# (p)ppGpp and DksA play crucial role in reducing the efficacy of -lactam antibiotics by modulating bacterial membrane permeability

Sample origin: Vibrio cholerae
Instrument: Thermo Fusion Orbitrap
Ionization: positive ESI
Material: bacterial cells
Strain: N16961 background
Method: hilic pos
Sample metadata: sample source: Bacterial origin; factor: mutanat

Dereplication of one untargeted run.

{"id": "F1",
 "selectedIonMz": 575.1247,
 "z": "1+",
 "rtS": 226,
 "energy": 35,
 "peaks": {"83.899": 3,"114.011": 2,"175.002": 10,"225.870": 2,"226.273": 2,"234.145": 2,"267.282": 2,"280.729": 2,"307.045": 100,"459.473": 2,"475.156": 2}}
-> Ion formula C20H24KN8O10+; adduct and structure open. This ion alone may not settle the call. Confidence 0.92.
Annotated peaks: 175.002 = C5H4KN4O+

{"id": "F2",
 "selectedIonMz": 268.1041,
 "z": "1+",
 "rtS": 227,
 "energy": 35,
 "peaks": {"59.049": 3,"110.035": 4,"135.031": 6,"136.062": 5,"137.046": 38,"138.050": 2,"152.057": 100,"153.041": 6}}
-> C10H14N5O4+; most likely C10H13N5O4 as [M+H]+. No structure assigned. Class: Purine nucleosides. Confidence 0.96.
Annotated peaks: 153.041 = C5H5N4O2+; 152.057 = C5H6N5O+; 137.046 = C5H5N4O+; 136.062 = C5H6N5+; 135.031 = C5H3N4O+
Possible structures for C10H13N5O4 [M+H]+ (probability): 14% 2'-Deoxyguanosine, N=c1nc(O)c2ncn(C3CC(O)C(CO)O3)c2[nH]1; 86% other

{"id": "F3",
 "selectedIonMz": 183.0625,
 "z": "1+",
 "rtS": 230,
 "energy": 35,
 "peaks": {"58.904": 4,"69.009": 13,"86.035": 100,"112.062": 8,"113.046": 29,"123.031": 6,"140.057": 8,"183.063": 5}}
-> C5H7N6O2+; most likely C5H6N6O2 as [M+H]+. No structure assigned. Confidence 0.95.
Annotated peaks: 183.063 = C5H7N6O2+ precursor; 123.031 = C4H3N4O+; 69.009 = C2HN2O+

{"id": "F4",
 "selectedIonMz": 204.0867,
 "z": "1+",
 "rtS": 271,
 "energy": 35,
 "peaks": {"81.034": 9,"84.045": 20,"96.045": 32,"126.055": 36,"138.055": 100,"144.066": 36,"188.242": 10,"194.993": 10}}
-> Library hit: N-acetylglucosamine; C8H15NO6; [M+H-H2O]+; CC(O)=NC1C(O)OC(CO)C(O)C1O. Ambiguous: N-Acetyl-D-Mannosamine (CC(=O)NC(C=O)C(O)C(O)C(O)CO) fits too.
Annotated peaks: 144.066 = C6H10NO3+; 138.055 = C7H8NO2+; 126.055 = C6H8NO2+; 96.045 = C5H6NO+; 84.045 = C4H6NO+; 81.034 = C5H5O+

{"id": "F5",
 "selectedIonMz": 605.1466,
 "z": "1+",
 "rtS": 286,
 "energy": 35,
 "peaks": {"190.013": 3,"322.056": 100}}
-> Ion formula C20H26KN10O10+; adduct and structure open. This ion alone may not settle the call. Confidence 0.91.

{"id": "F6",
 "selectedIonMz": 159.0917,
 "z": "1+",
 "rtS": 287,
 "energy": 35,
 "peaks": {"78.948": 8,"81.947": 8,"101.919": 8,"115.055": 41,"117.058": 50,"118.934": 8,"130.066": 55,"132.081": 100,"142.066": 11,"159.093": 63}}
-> C10H11N2+; most likely C10H10N2 as [M+H]+. No structure assigned. Confidence 0.91.
Annotated peaks: 159.093 = C10H11N2+ precursor; 142.066 = C10H8N+; 132.081 = C9H10N+; 130.066 = C9H8N+; 117.058 = C8H7N+•; 115.055 = C9H7+
Possible structures for C10H10N2 [M+H]+ (probability): 39% 1,2,3,4-tetrahydropyrrolo[2,3-b]indole, c1ccc2c3c([nH]c2c1)NCC3; 10% 3-(aziridin-2-yl)-1H-indole, c1ccc2c(C3CN3)c[nH]c2c1; 6% 2-(1H-indol-3-yl)ethanimine, N=CCc1c[nH]c2ccccc12; 45% other

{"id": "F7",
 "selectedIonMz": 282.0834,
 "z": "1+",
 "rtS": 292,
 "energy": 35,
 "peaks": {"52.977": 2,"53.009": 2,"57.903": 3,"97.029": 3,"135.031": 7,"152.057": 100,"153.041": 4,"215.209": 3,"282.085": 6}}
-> C10H12N5O5+; most likely C10H11N5O5 as [M+H]+. No structure assigned. Confidence 0.89.
Annotated peaks: 282.085 = C10H12N5O5+ precursor; 152.057 = C5H6N5O+; 135.031 = C5H3N4O+
Possible structures for C10H11N5O5 [M+H]+ (probability): 10% N=C1N=C2C(=NCN2C(C=O)OC(C=O)CO)C(=O)N1; 8% Nc1nc2c(ncn2C2OC(C=O)C(O)C2O)c(=O)[nH]1; 82% other

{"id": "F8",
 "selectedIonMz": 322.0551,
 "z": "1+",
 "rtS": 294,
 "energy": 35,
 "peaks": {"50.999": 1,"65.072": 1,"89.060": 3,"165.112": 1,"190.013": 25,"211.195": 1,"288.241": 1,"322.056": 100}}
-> C10H13KN5O5+; most likely C10H13N5O5 as [M+K]+. No structure assigned. This ion alone may not settle the call. Confidence 0.91.
Annotated peaks: 322.056 = C10H13KN5O5+ precursor; 190.013 = C5H5KN5O+; 89.060 = C4H9O2+

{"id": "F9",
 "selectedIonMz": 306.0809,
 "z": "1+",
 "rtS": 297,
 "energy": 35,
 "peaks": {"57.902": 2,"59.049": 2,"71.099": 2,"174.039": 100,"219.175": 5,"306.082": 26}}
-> C10H13N5NaO5+; most likely C10H13N5O5 as [M+Na]+. No structure assigned. This ion alone may not settle the call. Confidence 0.91.
Annotated peaks: 306.082 = C10H13N5NaO5+ precursor; 174.039 = C5H5N5NaO+

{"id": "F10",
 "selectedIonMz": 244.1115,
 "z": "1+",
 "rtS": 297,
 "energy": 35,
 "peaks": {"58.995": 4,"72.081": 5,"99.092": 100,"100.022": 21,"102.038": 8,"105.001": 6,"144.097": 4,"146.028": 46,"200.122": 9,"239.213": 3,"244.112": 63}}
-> Ion formula probably C10H18N3O2S+. Confidence 0.81.
Annotated peaks: 244.112 = C10H18N3O2S+ precursor; 200.122 = C9H18N3S+; 146.028 = C5H8NO2S+; 105.001 = C3H5O2S+; 102.038 = C4H8NS+; 100.022 = C4H6NS+; 99.092 = C5H11N2+; 72.081 = C4H10N+

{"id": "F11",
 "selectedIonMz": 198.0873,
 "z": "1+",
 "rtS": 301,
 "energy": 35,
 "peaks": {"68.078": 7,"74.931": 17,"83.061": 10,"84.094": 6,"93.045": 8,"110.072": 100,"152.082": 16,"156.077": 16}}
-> Level 2: N-Acetylhistidine | C8H11N3O3 | [M+H]+ | CC(=O)NC(Cc1c[nH]cn1)C(=O)O. Class: Carboxylic acids and derivatives.
Annotated peaks: 156.077 = C6H10N3O2+; 152.082 = C7H10N3O+; 110.072 = C5H8N3+ histidine immonium; 93.045 = C5H5N2+; 83.061 = C4H7N2+ (*Cc1c[nH]cn1)

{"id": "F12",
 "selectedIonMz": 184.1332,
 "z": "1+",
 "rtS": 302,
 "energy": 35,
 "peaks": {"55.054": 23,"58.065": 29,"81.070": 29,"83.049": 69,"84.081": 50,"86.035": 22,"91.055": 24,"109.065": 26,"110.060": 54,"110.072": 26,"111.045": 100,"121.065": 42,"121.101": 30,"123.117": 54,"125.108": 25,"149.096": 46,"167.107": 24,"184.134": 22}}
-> Ion formula C10H18NO2+; adduct and structure open. Confidence 0.97.
Annotated peaks: 184.134 = C10H18NO2+ precursor; 167.107 = C10H15O2+; 149.096 = C10H13O+; 123.117 = C9H15+; 121.101 = C9H13+; 121.065 = C8H9O+; 111.045 = C6H7O2+; 110.060 = C6H8NO+; 109.065 = C7H9O+; 91.055 = C7H7+; 84.081 = C5H10N+; 83.049 = C5H7O+; 81.070 = C6H9+; 58.065 = C3H8N+; 55.054 = C4H7+

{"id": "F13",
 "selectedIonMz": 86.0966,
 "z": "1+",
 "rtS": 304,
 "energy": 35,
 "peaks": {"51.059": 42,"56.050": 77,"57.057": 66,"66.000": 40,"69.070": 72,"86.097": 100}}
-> Ion formula C5H12N+; adduct and structure open. Possibly formed in the source. Confidence 0.95.
Annotated peaks: 86.097 = C5H12N+ precursor; 69.070 = C5H9+; 56.050 = C3H6N+

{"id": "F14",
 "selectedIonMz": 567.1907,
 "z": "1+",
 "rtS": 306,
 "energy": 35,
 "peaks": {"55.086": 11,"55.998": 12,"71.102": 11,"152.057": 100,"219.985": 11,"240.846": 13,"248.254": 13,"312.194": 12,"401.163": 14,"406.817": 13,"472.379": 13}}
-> C20H27N10O10+; most likely C10H13N5O5 as [2M+H]+. No structure assigned. This ion alone may not settle the call. Confidence 0.91.
Annotated peaks: 219.985 = C4H2N3O8+; 152.057 = C5H6N5O+

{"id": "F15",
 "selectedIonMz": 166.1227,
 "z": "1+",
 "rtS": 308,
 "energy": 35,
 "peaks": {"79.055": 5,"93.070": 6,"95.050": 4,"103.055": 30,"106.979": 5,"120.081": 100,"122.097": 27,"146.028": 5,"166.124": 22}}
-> Ion formula C10H16NO+; adduct and structure open. Confidence 1.00.
Annotated peaks: 166.124 = C10H16NO+ precursor; 122.097 = C8H12N+; 120.081 = C8H10N+; 103.055 = C8H7+; 95.050 = C6H7O+; 93.070 = C7H9+; 79.055 = C6H7+

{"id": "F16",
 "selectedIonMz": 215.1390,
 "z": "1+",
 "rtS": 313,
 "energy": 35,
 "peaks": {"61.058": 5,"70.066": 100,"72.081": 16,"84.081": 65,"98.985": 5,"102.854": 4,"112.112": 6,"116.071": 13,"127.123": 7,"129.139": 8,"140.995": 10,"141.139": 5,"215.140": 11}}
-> C10H19N2O3+; most likely C10H18N2O3 as [M+H]+. No structure assigned. Confidence 0.90.
Annotated peaks: 215.140 = C10H19N2O3+ precursor; 141.139 = C8H17N2+; 129.139 = C7H17N2+; 127.123 = C7H15N2+; 116.071 = C5H10NO2+; 112.112 = C7H14N+; 84.081 = C5H10N+; 72.081 = C4H10N+; 70.066 = C4H8N+

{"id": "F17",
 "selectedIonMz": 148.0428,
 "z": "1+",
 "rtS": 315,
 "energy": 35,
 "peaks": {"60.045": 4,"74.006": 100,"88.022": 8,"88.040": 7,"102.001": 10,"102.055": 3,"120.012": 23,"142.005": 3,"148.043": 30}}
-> Ion formula C5H10NO2S+; adduct and structure open. Class: Carboxylic acids and derivatives. Confidence 0.99.
Annotated peaks: 148.043 = C5H10NO2S+ precursor; 120.012 = C3H6NO2S+; 102.001 = C3H4NOS+; 88.040 = C3H6NO2+; 88.022 = C3H6NS+; 74.006 = C2H4NS+

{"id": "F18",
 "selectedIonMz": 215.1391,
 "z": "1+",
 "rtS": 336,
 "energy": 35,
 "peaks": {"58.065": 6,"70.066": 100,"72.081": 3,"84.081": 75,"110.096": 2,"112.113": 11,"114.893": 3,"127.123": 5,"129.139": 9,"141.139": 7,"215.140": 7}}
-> C10H19N2O3+; most likely C10H18N2O3 as [M+H]+. No structure assigned. Confidence 0.92.
Annotated peaks: 215.140 = C10H19N2O3+ precursor; 141.139 = C8H17N2+; 129.139 = C7H17N2+; 127.123 = C7H15N2+; 112.113 = C7H14N+; 84.081 = C5H10N+; 70.066 = C4H8N+; 58.065 = C3H8N+

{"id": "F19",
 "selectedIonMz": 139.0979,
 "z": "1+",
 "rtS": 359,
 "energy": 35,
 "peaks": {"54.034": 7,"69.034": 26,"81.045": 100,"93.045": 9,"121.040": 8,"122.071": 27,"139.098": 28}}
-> Ion formula C6H11N4+; adduct and structure open. Class: Diazines. Confidence 1.00.
Annotated peaks: 139.098 = C6H11N4+ precursor; 122.071 = C6H8N3+; 93.045 = C5H5N2+; 81.045 = C4H5N2+; 54.034 = C3H4N+

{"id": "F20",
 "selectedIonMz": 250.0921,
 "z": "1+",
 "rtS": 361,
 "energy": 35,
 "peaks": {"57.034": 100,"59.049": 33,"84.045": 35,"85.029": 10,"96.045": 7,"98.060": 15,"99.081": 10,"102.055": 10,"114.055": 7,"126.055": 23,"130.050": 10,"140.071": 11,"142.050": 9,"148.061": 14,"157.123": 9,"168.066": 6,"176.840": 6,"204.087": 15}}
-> C9H16NO7+; most likely C9H15NO7 as [M+H]+. No structure assigned. Confidence 0.79.
Annotated peaks: 204.087 = C8H14NO5+; 168.066 = C8H10NO3+; 148.061 = C5H10NO4+; 142.050 = C6H8NO3+; 140.071 = C7H10NO2+; 130.050 = C5H8NO3+; 126.055 = C6H8NO2+; 114.055 = C5H8NO2+; 102.055 = C4H8NO2+; 99.081 = C6H11O+; 98.060 = C5H8NO+; 96.045 = C5H6NO+; 85.029 = C4H5O2+; 84.045 = C4H6NO+; 59.049 = C3H7O+; 57.034 = C3H5O+

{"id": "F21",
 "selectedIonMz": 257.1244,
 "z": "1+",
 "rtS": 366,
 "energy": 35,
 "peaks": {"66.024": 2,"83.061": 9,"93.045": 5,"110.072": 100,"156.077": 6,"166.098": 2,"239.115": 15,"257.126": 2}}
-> C10H17N4O4+; most likely C10H16N4O4 as [M+H]+. No structure assigned. Class: Carboxylic acids and derivatives. Confidence 0.99.
Annotated peaks: 257.126 = C10H17N4O4+ precursor; 239.115 = C10H15N4O3+; 156.077 = C6H10N3O2+; 110.072 = C5H8N3+; 93.045 = C5H5N2+; 83.061 = C4H7N2+
Possible structures for C10H16N4O4 [M+H]+ (probability): 42% Histidylthreonine, CC(O)C(NC(=O)C(N)Cc1c[nH]cn1)C(=O)O; 7% Thr-His, CC(O)C(N)C(=O)NC(Cc1cnc[nH]1)C(=O)O; 51% other

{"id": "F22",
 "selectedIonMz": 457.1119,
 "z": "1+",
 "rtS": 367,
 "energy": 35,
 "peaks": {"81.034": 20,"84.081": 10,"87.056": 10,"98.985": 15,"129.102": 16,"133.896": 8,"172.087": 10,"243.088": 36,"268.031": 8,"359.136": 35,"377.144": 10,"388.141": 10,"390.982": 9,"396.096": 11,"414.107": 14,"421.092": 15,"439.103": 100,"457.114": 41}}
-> Ion formula C17H22N4O9P+; adduct and structure open. Class: Pteridines and derivatives. Confidence 1.00.
Annotated peaks: 457.114 = C17H22N4O9P+ precursor; 439.103 = C17H20N4O8P+; 421.092 = C17H18N4O7P+; 414.107 = C16H21N3O8P+; 396.096 = C16H19N3O7P+; 359.136 = C17H19N4O5+; 243.088 = C12H11N4O2+; 172.087 = C10H10N3+; 129.102 = C6H13N2O+; 98.985 = H4O4P+; 87.056 = C3H7N2O+; 84.081 = C5H10N+; 81.034 = C5H5O+

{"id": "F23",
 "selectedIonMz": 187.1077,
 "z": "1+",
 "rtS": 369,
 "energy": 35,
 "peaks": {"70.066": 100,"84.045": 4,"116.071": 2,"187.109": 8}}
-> C8H15N2O3+; most likely C8H14N2O3 as [M+H]+. No structure assigned. Class: Carboxylic acids and derivatives. Confidence 0.97.
Annotated peaks: 187.109 = C8H15N2O3+ precursor; 70.066 = C4H8N+
Possible structures for C8H14N2O3 [M+H]+ (probability): 48% Alanyl-proline, CC(N)C(=O)N1CCCC1C(=O)O; 5% H-pro-ala-oh, CC(NC(=O)C1CCCN1)C(=O)O; 47% other

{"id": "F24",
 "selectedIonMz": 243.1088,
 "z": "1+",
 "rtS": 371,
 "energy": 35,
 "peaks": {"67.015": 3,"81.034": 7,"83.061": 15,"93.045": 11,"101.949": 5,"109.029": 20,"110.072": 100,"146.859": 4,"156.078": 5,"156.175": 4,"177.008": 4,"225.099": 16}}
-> Ion formula C9H15N4O4+; adduct and structure open. Confidence 1.00.
Annotated peaks: 225.099 = C9H13N4O3+; 156.078 = C6H10N3O2+; 110.072 = C5H8N3+; 109.029 = C6H5O2+; 93.045 = C5H5N2+; 83.061 = C4H7N2+; 81.034 = C5H5O+

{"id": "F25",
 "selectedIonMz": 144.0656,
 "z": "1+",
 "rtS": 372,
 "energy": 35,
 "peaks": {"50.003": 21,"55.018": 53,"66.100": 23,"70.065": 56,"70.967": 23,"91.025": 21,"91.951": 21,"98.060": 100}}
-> Ion formula C6H10NO3+; adduct and structure open. Possibly formed in the source. Confidence 1.00.
Annotated peaks: 98.060 = C5H8NO+; 70.065 = C4H8N+; 55.018 = C3H3O+; 50.003 = C3N+

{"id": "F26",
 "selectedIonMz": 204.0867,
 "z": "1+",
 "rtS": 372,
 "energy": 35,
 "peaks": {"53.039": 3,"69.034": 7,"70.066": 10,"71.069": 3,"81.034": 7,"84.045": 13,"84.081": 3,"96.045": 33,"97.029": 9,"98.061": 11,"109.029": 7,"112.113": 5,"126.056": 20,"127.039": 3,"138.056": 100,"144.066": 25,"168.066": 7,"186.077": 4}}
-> N-acetylglucosamine, C8H15NO6, [M+H-H2O]+, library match (level 2). SMILES CC(O)=NC1C(O)OC(CO)C(O)C1O Alternative with the same formula: N-Acetyl-D-Mannosamine (CC(=O)NC(C=O)C(O)C(O)C(O)CO).
Annotated peaks: 186.077 = C8H12NO4+; 168.066 = C8H10NO3+; 144.066 = C6H10NO3+; 138.056 = C7H8NO2+; 127.039 = C6H7O3+; 126.056 = C6H8NO2+; 109.029 = C6H5O2+; 98.061 = C5H8NO+; 97.029 = C5H5O2+; 96.045 = C5H6NO+; 84.045 = C4H6NO+; 81.034 = C5H5O+; 70.066 = C4H8N+; 69.034 = C4H5O+; 53.039 = C4H5+

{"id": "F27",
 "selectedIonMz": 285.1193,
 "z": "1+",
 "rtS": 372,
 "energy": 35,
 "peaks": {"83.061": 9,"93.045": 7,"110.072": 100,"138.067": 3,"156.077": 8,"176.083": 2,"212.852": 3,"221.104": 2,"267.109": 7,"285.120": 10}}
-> C11H17N4O5+; most likely C11H16N4O5 as [M+H]+. No structure assigned. Class: Carboxylic acids and derivatives. Confidence 0.99.
Annotated peaks: 285.120 = C11H17N4O5+ precursor; 267.109 = C11H15N4O4+; 156.077 = C6H10N3O2+; 110.072 = C5H8N3+; 93.045 = C5H5N2+; 83.061 = C4H7N2+
Possible structures for C11H16N4O5 [M+H]+ (probability): 23% Glutamylhistidine, NC(CCC(=O)O)C(=O)NC(Cc1c[nH]cn1)C(=O)O; 77% other

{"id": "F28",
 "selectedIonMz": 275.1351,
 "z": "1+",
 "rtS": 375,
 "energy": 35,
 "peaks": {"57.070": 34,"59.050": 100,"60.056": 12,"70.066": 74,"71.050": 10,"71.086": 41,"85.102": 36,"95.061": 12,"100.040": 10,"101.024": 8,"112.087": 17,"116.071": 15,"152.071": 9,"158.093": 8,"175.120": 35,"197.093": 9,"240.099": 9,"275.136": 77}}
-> C10H19N4O5+; most likely C10H18N4O5 as [M+H]+. No structure assigned. Class: Carboxylic acids and derivatives. Confidence 1.00.
Annotated peaks: 275.136 = C10H19N4O5+ precursor; 240.099 = C10H14N3O4+; 197.093 = C9H13N2O3+; 175.120 = C6H15N4O2+; 158.093 = C6H12N3O2+; 152.071 = C8H10NO2+; 116.071 = C5H10NO2+; 112.087 = C5H10N3+; 101.024 = C4H5O3+; 100.040 = C4H6NO2+; 95.061 = C5H7N2+; 85.102 = C6H13+; 71.086 = C5H11+; 71.050 = C4H7O+; 70.066 = C4H8N+; 59.050 = C3H7O+; 57.070 = C4H9+

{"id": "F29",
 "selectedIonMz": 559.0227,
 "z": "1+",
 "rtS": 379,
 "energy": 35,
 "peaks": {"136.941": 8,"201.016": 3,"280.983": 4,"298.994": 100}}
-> Ion formula C12H26KO18P2+; adduct and structure open. This ion alone may not settle the call. Confidence 0.97.
